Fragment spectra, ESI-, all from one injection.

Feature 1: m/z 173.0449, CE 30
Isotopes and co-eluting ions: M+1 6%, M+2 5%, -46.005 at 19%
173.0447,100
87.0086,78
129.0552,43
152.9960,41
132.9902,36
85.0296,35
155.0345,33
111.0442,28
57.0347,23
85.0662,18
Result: Composition C7H9O5-; not identified further. Confidence 0.92. tR 2.4 min.
Peak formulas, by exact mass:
  57.0347: C3H5O-
  85.0296: C4H5O2- (C3H4O3 lost)
  85.0662: C5H9O- (C2O4 lost)
  87.0086: C3H3O3- (C4H6O2 lost)
  111.0442: C6H7O2- (CH2O3 lost)
  129.0552: C6H9O3- (CO2 lost)
  155.0345: C7H7O4- (H2O lost)
  173.0447: precursor

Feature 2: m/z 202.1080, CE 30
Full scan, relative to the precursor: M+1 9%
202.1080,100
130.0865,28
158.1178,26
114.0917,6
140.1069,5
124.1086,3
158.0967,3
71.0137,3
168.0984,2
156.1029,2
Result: Composition C9H16NO4-; not identified further. Likely class: Carboxylic acids and derivatives. Confidence 1.00. tR 1.8 min.
Peak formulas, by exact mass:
  71.0137: C3H3O2-
  114.0917: C6H12NO- (C3H4O3 lost)
  130.0865: C6H12NO2- (C3H4O2 lost)
  140.1069: C8H14NO- (CH2O3 lost)
  156.1029: C8H14NO2- (CH2O2 lost)
  158.1178: C8H16NO2- (CO2 lost)
  202.1080: precursor

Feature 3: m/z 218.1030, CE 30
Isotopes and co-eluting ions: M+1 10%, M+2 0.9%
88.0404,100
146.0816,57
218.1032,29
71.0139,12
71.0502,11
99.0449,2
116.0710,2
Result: Neutral formula C9H17NO5 ([M-H]-); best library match pantothenic acid, SMILES OC(=O)CCNC(=O)C(O)C(C)(C)CO. (Organic oxygen compounds / Organooxygen compounds). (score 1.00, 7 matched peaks). tR 2.2 min.
Peak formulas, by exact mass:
  71.0139: C3H3O2-
  71.0502: C4H7O- from *C(C)(C)CO
  88.0404: C3H6NO2-
  99.0449: C5H7O2-
  116.0710: C5H10NO2-
  146.0816: C6H12NO3- from *NC(=O)C(O)C(C)(C)CO
  218.1032: precursor

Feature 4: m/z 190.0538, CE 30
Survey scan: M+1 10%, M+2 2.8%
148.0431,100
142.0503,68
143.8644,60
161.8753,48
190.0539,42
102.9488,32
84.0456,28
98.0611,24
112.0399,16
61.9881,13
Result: Composition C7H12NO3S-; not identified further. Likely class: Carboxylic acids and derivatives. Confidence 1.00. tR 2.1 min.
Peak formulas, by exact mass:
  84.0456: C4H6NO-
  98.0611: C5H8NO- (C2H4O2S lost)
  112.0399: C5H6NO2- (C2H6OS lost)
  142.0503: C6H8NO3- (CH4S lost)
  148.0431: C5H10NO2S- (C2H2O lost)
  190.0539: precursor

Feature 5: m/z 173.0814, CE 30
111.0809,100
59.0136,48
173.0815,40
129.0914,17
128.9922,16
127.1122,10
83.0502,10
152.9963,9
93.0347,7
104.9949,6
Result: Composition C8H13O4-; not identified further. Likely class: Fatty Acyls. Confidence 1.00. tR 1.4 min.
Peak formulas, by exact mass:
  59.0136: C2H3O2-
  83.0502: C5H7O- (C3H6O3 lost)
  93.0347: C6H5O- (C2H8O3 lost)
  111.0809: C7H11O- (CH2O3 lost)
  129.0914: C7H13O2- (CO2 lost)
  173.0815: precursor

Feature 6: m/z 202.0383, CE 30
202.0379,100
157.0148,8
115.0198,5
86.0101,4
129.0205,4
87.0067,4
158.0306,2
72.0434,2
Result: Unassigned. tR 2.4 min.

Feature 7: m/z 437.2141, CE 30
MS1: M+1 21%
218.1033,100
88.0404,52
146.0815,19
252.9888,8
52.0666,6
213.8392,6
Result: Composition C18H33N2O10-; not identified further. Likely class: Organooxygen compounds. Confidence 1.00. tR 2.1 min.
Peak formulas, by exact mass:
  88.0404: C3H6NO2-
  146.0815: C6H12NO3-
  218.1033: C9H16NO5-

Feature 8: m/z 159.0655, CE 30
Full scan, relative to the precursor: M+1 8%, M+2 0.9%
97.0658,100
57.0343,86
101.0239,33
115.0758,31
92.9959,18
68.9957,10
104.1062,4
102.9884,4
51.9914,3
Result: Composition C7H11O4-; not identified further. Confidence 1.00. tR 1.7 min.
Peak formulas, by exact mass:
  57.0343: C3H5O-
  97.0658: C6H9O- (CH2O3 lost)
  101.0239: C4H5O3- (C3H6O lost)
  115.0758: C6H11O2- (CO2 lost)

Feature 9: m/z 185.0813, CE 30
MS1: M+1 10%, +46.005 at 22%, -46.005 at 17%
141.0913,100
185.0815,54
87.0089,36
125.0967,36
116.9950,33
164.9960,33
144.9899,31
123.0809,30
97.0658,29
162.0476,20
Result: Composition C9H13O4-; not identified further. Confidence 1.00. tR 1.5 min.
Peak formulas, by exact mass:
  87.0089: C3H3O3- (C6H10O lost)
  97.0658: C6H9O- (C3H4O3 lost)
  123.0809: C8H11O- (CH2O3 lost)
  141.0913: C8H13O2- (CO2 lost)
  185.0815: precursor

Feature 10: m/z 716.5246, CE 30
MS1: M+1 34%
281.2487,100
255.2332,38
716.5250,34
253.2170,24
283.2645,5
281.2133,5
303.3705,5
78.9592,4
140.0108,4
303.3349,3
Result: phosphatidylethanolamine; PE 16:0_18:1; C39H76NO8P; [M-H]-. tR 1.7 min.
Peak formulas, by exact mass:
  78.9592: O3P-
  140.0108: C2H7NO4P-
  253.2170: C16H29O2-
  255.2332: C16H31O2-
  281.2133: C17H29O3-
  281.2487: C18H33O2-
  283.2645: C18H35O2-
  716.5250: precursor

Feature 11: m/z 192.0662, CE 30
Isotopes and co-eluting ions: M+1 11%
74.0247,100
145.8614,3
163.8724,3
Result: Composition C10H10NO3-; not identified further. Confidence 0.99. tR 1.9 min.
Peak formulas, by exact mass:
  74.0247: C2H4NO2-

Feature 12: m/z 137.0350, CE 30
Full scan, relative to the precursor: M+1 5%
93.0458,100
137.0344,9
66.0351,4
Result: Ion C6H5N2O2-, likely [M-H]- of C6H6N2O2; structure open. Confidence 0.92. tR 2.0 min.
Possible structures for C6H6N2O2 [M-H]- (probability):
  2-aminonicotinic acid, Nc1ncccc1C(=O)O, p=31%
  4-aminonicotinic acid, Nc1ccncc1C(=O)O, p=4%
  Urocanic acid, O=C(O)C=Cc1cnc[nH]1, p=3%
  other, p=62%
Peak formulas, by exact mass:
  93.0458: C5H5N2- (CO2 lost)
  137.0344: precursor

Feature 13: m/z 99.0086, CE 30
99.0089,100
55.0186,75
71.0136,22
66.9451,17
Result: Ion C4H3O3-, likely [M-H]- of C4H4O3; structure open. Confidence 0.96. tR 1.9 min.
Possible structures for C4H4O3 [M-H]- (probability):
  Succinic anhydride, O=C1CCC(=O)O1, p=22%
  3-acetyloxiran-2-one, CC(=O)C1OC1=O, p=10%
  4-oxooxetane-2-carbaldehyde, O=CC1CC(=O)O1, p=8%
  other, p=60%
Peak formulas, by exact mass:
  55.0186: C3H3O- (CO2 lost)
  71.0136: C3H3O2- (CO lost)
  99.0089: precursor

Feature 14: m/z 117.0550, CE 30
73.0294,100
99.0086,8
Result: Composition C5H9O3-; not identified further. Confidence 1.00. tR 1.9 min.
Peak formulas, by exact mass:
  73.0294: C3H5O2- (C2H4O lost)

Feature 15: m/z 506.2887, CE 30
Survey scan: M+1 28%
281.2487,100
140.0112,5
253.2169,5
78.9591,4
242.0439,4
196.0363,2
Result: Ion C24H45NO8P-, likely [M-H]- of C24H46NO8P; structure open. Likely class: Glycerophospholipids. Confidence 0.98. tR 1.5 min.
Possible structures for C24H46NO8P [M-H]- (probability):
  CCCCCCCCC=CCCCCCCCC(=O)OCC(COP(=O)(O)OCCN)OC=O (in silico), p=15%
  CCCCCCCCC=CCCCCCCCC(=O)OC(COC=O)COP(=O)(O)OCCN (in silico), p=8%
  other, p=77%
Peak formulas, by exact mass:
  78.9591: O3P-
  140.0112: C2H7NO4P-
  253.2169: C16H29O2-
  281.2487: C18H33O2-

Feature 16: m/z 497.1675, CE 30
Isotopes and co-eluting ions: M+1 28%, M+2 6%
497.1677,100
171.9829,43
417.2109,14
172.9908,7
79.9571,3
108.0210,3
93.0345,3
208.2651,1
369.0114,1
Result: Ion C24H33O7S2-, likely [M-H]- of C24H34O7S2; structure open. Likely class: Benzene and substituted derivatives. Confidence 0.96. tR 1.5 min.
Possible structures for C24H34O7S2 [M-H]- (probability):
  4-dodecyl-2-(4-sulfophenoxy)benzenesulfonic acid, CCCCCCCCCCCCc1ccc(S(=O)(=O)O)c(Oc2ccc(S(=O)(=O)O)cc2)c1, p=22%
  2-dodecyl-4-(4-sulfophenoxy)benzenesulfonic acid, CCCCCCCCCCCCc1cc(Oc2ccc(S(=O)(=O)O)cc2)ccc1S(=O)(=O)O, p=7%
  2-dodecyl-6-(4-sulfophenoxy)benzenesulfonic acid, CCCCCCCCCCCCc1cccc(Oc2ccc(S(=O)(=O)O)cc2)c1S(=O)(=O)O, p=7%
  2-dodecyl-3-(2-sulfophenoxy)benzenesulfonic acid, CCCCCCCCCCCCc1c(Oc2ccccc2S(=O)(=O)O)cccc1S(=O)(=O)O, p=5%
  5-dodecyl-2-(4-sulfophenoxy)benzenesulfonic acid, CCCCCCCCCCCCc1ccc(Oc2ccc(S(=O)(=O)O)cc2)c(S(=O)(=O)O)c1, p=4%
  other, p=55%
Peak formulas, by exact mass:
  93.0345: C6H5O-
  172.9908: C6H5O4S-
  417.2109: C24H33O4S- (SO3 lost)
  497.1677: precursor

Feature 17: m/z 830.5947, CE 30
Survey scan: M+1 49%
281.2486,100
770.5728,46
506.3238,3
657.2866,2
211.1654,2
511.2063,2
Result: Head-group and chain ions give phosphatidylcholine: PC 18:1_18:1, C44H84NO8P, [M+HCOO]-. Chain lengths come from the fragments; sn-positions and double-bond positions are open. tR 1.7 min.
Peak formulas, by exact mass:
  281.2486: C18H33O2-

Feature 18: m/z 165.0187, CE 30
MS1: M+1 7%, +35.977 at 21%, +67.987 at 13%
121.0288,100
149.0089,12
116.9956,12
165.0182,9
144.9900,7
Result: Ion C8H5O4-, likely [M-H]- of C8H6O4; structure open. Confidence 0.90. tR 1.5 min.
Possible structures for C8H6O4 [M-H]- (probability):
  Terephthalic acid, O=C(O)c1ccc(C(=O)O)cc1, p=27%
  other, p=73%
Peak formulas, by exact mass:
  121.0288: C7H5O2- (CO2 lost)
  165.0182: precursor

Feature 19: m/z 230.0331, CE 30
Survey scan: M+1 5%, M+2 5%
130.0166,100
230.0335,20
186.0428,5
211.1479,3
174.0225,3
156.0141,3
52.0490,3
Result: Formula C6H9ClF3N3O ([M-H]-), rings plus double bonds: 2. No structure assigned. tR 2.3 min.
Peak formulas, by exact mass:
  130.0166: C4H5ClN3-
  230.0335: precursor

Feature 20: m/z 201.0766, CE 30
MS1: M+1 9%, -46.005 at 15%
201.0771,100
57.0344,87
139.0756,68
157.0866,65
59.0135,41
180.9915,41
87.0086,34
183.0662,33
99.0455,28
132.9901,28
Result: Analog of 3-Hydroxyglutaric acid (O=C(O)CC(O)CC(=O)O); mass difference +54.0470, +C4H6. Formula C9H14O5, [M-H]-. The link is tentative. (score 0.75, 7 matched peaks). tR 1.5 min.
Peak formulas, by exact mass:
  57.0344: C3H5O-
  59.0135: C2H3O2-
  87.0086: C3H3O3-
  99.0455: C5H7O2-
  139.0756: C8H11O2- (CH2O3 lost)
  157.0866: C8H13O3- (CO2 lost)
  183.0662: C9H11O4- (H2O lost)
  201.0771: precursor

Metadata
Instrument: Thermo Q Exactive HF hybrid Orbitrap
This injection: run type: pooled QC; material: HEK cells; chromatography: HILIC; XBridge BEH Amide (100 x 2.1mm,2.5um)
Data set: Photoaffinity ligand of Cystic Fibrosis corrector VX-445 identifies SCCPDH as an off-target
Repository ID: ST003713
